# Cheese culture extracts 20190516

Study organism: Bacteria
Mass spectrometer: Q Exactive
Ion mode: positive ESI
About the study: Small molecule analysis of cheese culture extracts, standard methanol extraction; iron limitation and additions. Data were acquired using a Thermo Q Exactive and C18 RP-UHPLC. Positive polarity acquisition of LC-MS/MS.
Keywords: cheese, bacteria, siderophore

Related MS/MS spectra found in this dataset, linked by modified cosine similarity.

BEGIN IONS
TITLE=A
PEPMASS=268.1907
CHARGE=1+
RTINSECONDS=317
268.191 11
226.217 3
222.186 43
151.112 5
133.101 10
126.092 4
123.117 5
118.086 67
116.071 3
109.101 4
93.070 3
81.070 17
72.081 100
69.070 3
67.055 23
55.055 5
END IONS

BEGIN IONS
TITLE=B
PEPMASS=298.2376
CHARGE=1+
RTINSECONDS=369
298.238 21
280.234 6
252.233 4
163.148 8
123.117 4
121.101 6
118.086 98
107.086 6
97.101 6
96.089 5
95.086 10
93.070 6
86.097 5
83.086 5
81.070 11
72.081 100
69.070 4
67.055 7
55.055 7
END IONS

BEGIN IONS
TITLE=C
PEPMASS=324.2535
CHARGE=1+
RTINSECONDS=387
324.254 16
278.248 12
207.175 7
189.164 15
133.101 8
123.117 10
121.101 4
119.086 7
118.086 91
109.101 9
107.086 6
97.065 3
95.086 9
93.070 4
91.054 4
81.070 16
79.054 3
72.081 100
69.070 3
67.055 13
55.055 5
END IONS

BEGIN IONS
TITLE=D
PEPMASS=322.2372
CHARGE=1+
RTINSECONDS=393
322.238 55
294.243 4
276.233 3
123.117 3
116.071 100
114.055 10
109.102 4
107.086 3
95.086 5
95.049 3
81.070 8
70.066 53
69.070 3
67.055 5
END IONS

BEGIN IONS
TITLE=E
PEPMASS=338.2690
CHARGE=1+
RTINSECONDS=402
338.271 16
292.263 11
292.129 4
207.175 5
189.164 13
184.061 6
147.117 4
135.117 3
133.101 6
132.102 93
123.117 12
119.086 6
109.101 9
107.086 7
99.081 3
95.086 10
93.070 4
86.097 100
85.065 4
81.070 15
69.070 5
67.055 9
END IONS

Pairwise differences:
C to E: +14.015, +CH2
B to C: +26.016, +C2H2
D to C: +2.016, +H2
A to C: +56.063, +C4H8

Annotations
C: C19H33NO3, seen as [M+H]+: FA 14:2 amide of valine. Compound class: N-acyl amide.
E: Peaks explained: 132.102 C6H14NO2+, 86.097 C5H12N+. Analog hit: FA 14:2 amide of valine | [M+H]+ | delta +14.0157 | +CH2. (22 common, 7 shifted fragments) So [M+H]+ of C20H35NO3. Likely change: one more CH2 (methylated form or homolog).
B: The ion is C17H32NO3+. Class: Carboxylic acids and derivatives.
D: Level 3: related to the [M+H-H2O]+ ion of 3-hydroxylauroyl proline, CCCCCCCCCC(O)CC(=O)N1CCCC1C(=O)O, with +C2H2 (+26.0157 Da). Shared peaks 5, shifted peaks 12. That gives C19H32NO3+. Likely change: C2H2 more (two carbons and a double bond).
A: Ion C15H26NO3+, likely [M+H]+ of C15H25NO3; structure open. Class: Carboxylic acids and derivatives.
